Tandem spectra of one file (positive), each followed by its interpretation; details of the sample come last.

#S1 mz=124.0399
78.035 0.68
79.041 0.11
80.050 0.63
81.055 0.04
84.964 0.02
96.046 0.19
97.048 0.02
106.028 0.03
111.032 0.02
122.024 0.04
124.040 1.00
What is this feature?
Neutral losses: CO (carbon monoxide) to 96.046, CO2 (carbon dioxide) to 80.050, CH2O2 (formic acid (or H2O + CO)) to 78.035. C6H5NO2, seen as [M+H]+. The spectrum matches nicotinic acid, O=C(O)c1cccnc1 (MSI level 2). Isomers are not excluded. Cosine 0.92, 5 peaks. It comes off at 19 s.

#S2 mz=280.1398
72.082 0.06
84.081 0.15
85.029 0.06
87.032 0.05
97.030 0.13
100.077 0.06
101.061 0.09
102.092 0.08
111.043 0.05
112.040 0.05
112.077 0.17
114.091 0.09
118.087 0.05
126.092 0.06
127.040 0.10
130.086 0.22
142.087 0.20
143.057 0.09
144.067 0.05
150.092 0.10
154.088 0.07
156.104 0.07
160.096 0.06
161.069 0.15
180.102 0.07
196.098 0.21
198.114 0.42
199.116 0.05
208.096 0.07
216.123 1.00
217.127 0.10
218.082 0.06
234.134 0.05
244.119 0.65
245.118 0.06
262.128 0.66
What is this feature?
Assigned ions: 262.128 C11H20NO6+, 216.123 C10H18NO4+. Likely formula C11H21NO7 ([M+H]+, ion C11H22NO7+). Class: Carboxylic acids and derivatives. It comes off at 19 s.
Ranked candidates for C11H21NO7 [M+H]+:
- CC(C)C(NCC(=O)C(O)C(O)C(O)CO)C(=O)O (0.22)
- N-(1-Deoxy-1-fructosyl)valine, CC(C)C(NCC1(O)OC(CO)C(O)C1O)C(=O)O (0.20)
- N-(1-deoxy-fructopyranos-1-yl)-valine betaine, CC(C)C(NCC1(O)OCC(O)C(O)C1O)C(=O)O (0.19)
- CC(C)C(NC(C=O)C(O)C(O)C(O)CO)C(=O)O (0.08)
- other (0.31)

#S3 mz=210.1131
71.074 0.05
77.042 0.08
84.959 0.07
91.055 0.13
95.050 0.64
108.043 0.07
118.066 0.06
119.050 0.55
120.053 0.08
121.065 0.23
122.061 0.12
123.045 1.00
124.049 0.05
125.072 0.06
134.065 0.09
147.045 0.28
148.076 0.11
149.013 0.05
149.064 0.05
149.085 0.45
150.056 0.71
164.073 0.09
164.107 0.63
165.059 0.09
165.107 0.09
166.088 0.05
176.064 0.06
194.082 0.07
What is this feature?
Fragments: 150.056 C8H8NO2+, 123.045 C7H7O2+. Likely formula C11H15NO3 ([M+H]+, ion C11H16NO3+). It comes off at 26 s.
Ranked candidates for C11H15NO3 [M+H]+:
- CN(C)C(Cc1ccc(O)cc1)C(=O)O (0.48)
- CN(C)C(Cc1ccc(O)cc1)OC=O (in silico) (0.06)
- other (0.46)

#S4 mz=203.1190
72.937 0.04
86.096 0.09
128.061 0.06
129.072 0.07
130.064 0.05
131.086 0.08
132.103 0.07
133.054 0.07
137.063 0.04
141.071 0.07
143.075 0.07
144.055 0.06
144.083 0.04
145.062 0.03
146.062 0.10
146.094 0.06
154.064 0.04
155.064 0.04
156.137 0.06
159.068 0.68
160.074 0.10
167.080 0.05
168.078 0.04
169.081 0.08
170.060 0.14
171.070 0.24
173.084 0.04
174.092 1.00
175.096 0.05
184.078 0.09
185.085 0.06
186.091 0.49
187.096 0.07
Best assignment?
Fragments: 186.091 C12H12NO+, 174.092 C11H12NO+, 146.062 C9H8NO+. Composition C12H15N2O+; not identified further. It comes off at 39 s.

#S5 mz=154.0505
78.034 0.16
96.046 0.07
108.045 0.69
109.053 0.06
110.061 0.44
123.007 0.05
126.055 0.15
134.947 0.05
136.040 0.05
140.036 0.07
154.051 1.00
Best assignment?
Peaks explained: 110.061 C6H8NO+, 108.045 C6H6NO+, 78.034 C5H4N+. Likely formula C7H7NO3 ([M+H]+, ion C7H8NO3+). Class: Pyridines and derivatives. It comes off at 42 s.
Ranked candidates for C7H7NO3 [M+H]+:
- 1-Methyl-6-oxo-1,6-dihydropyridine-3-carboxylic acid, Cn1cc(C(=O)O)ccc1=O (0.18)
- other (0.82)

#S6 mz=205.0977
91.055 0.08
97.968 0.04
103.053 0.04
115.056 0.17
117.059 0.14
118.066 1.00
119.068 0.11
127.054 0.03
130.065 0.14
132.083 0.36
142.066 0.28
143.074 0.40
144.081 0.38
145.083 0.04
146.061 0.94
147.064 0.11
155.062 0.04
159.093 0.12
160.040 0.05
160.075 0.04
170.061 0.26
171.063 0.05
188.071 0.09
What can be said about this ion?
Tryptophan, C11H12N2O2, [M+H]+, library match (level 2). SMILES [nH]1cc(CC(N)C(=O)O)c2ccccc12. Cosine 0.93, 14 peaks. It comes off at 69 s.

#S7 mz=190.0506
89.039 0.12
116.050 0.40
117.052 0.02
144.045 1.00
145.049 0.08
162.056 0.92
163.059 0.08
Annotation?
Fragment formulas: 162.056 C9H8NO2+, 144.045 C9H6NO+, 116.050 C8H6N+. Kynurenic acid, C10H7NO3, [M+H]+, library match (level 2). SMILES O=C(O)c1cc(O)c2ccccc2n1. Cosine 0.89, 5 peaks. It comes off at 130 s.

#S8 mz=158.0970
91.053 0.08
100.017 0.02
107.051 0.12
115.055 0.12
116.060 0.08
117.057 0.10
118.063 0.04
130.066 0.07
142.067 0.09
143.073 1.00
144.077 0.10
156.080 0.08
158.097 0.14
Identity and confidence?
Main product ions: 142.067 C10H8N+, 115.055 C9H7+, 91.053 C7H7+. Composition C11H12N+; not identified further. May be an in-source fragment. It comes off at 133 s.

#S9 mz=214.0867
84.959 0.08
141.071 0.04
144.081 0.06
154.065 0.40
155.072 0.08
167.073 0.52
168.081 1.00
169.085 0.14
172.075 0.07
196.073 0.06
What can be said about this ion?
Fragment formulas: 168.081 C12H10N+, 154.065 C11H8N+. Likely formula C13H11NO2 ([M+H]+, ion C13H12NO2+). It comes off at 134 s.
Ranked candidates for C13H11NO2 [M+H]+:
- 5-(1H-indol-3-yl)penta-2,4-dienoic acid, O=C(O)C=CC=Cc1c[nH]c2ccccc12 (0.07)
- 2-(3H-pyrrolo[1,2-a]indol-3-yl)acetic acid, O=C(O)CC1C=Cn2c1cc1ccccc12 (0.05)
- other (0.88)

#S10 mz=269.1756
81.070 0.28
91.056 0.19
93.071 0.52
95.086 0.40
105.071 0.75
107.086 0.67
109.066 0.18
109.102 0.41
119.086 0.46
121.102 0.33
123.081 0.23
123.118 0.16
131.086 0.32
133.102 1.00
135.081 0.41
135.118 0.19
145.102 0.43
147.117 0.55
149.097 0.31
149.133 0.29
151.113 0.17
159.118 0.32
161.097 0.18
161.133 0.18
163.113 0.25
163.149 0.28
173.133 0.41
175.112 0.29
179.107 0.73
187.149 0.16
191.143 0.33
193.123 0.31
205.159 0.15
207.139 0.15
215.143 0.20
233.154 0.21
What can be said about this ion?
Fragments: 179.107 C11H15O2+, 133.102 C10H13+, 105.071 C8H9+. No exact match. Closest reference: artemisinin, CC1CCC2C(C)C(=O)OC3OC4(C)CCC1C32OO4 ([M+H]+ 283.1540), shifted by -13.9793 (+H2 -O). Ion C15H25O4+, neutral C15H24O4. Reads as a carbonyl reduced to CH2. The scaffold is a hypothesis. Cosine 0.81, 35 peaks. It comes off at 147 s.

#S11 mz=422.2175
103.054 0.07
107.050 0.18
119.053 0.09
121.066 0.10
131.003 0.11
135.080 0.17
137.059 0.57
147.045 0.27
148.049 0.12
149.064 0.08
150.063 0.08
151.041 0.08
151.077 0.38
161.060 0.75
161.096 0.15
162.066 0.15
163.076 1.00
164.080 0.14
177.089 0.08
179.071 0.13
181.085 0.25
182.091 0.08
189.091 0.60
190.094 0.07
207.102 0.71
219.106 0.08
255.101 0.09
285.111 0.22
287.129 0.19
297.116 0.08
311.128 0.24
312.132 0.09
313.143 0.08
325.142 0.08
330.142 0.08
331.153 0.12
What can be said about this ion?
Peaks explained: 207.102 C12H15O3+, 189.091 C12H13O2+, 163.076 C10H11O2+, 161.060 C10H9O2+, 147.045 C9H7O2+, 137.059 C8H9O2+. Likely formula C22H28O7 ([M+NH4]+, ion C22H32NO7+). It comes off at 151 s.

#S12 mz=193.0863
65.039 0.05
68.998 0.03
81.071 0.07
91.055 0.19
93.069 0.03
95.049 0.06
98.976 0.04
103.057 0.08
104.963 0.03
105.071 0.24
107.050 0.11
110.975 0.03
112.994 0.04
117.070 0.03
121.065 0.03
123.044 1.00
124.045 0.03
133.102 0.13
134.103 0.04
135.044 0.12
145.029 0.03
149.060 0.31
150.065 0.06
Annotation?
Main product ions: 149.060 C9H9O2+, 123.044 C7H7O2+, 105.071 C8H9+, 91.055 C7H7+. Composition C11H13O3+; not identified further. It comes off at 155 s.

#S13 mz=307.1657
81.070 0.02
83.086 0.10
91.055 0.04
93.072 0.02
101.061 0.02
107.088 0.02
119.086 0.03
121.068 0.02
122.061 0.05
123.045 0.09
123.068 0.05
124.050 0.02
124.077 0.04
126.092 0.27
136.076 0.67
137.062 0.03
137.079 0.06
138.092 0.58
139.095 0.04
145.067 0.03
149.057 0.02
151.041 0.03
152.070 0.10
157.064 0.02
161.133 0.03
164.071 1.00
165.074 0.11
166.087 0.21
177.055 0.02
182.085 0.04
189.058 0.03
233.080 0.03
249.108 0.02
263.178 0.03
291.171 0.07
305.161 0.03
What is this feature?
Peaks explained: 164.071 C9H10NO2+, 138.092 C8H12NO+, 136.076 C8H10NO+. Composition C16H23N2O4+; not identified further. It comes off at 160 s.

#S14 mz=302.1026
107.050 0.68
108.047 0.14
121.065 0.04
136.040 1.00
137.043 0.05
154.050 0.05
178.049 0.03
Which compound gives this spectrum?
Fragment formulas: 154.050 C7H8NO3+, 136.040 C7H6NO2+, 107.050 C7H7O+. Likely formula C16H15NO5 ([M+H]+, ion C16H16NO5+). Class: Benzene and substituted derivatives. It comes off at 165 s.

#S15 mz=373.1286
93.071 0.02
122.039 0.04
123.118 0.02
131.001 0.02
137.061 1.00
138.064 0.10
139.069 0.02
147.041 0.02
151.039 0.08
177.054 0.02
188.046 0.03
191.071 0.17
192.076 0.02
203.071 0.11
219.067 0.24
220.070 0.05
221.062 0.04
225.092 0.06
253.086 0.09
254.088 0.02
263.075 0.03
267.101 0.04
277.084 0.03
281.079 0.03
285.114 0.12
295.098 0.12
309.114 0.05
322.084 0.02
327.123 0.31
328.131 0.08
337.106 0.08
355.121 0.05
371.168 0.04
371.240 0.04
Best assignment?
Fragment formulas: 327.123 C19H19O5+, 137.061 C8H9O2+. Likely formula C20H20O7 ([M+H]+, ion C20H21O7+). It comes off at 168 s.

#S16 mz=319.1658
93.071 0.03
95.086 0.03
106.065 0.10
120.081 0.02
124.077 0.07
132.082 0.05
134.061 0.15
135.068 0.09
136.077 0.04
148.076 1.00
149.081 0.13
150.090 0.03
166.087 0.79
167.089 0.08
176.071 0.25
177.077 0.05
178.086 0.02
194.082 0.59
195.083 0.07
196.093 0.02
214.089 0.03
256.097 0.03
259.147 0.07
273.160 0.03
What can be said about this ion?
Peaks explained: 194.082 C10H12NO3+, 176.071 C10H10NO2+, 166.087 C9H12NO2+, 148.076 C9H10NO+, 134.061 C8H8NO+, 106.065 C7H8N+. Likely formula C17H22N2O4 ([M+H]+, ion C17H23N2O4+). It comes off at 169 s.

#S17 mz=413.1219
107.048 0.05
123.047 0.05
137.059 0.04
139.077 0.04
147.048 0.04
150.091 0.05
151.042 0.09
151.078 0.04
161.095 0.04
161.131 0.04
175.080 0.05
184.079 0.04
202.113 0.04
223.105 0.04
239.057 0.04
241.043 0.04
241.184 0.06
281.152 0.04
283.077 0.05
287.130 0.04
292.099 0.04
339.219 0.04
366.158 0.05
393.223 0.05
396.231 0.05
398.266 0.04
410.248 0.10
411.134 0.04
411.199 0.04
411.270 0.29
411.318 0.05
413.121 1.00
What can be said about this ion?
Unknown. It comes off at 169 s.

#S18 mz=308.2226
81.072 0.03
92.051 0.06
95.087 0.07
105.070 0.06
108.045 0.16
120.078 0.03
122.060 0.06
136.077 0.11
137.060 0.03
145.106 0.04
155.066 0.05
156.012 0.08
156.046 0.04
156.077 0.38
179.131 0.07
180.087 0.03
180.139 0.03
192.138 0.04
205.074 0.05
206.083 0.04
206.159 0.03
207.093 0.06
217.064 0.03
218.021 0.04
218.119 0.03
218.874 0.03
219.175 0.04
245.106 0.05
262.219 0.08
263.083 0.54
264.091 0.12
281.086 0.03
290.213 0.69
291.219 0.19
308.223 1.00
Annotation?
Fragment formulas: 290.213 C18H28NO2+, 262.219 C17H28NO+, 136.077 C8H10NO+, 122.060 C7H8NO+, 108.045 C6H6NO+, 105.070 C8H9+. Likely formula C18H29NO3 ([M+H]+, ion C18H30NO3+). It comes off at 179 s.
Ranked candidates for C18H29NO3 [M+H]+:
- CCCCCc1nc(CCCCCCCC(=O)O)ccc1O (in silico) (0.07)
- 1-hydroxy-12-(5-hydroxy-6-methylpyridin-2-yl)dodecan-6-one, Cc1nc(CCCCCCC(=O)CCCCCO)ccc1O (0.04)
- other (0.89)
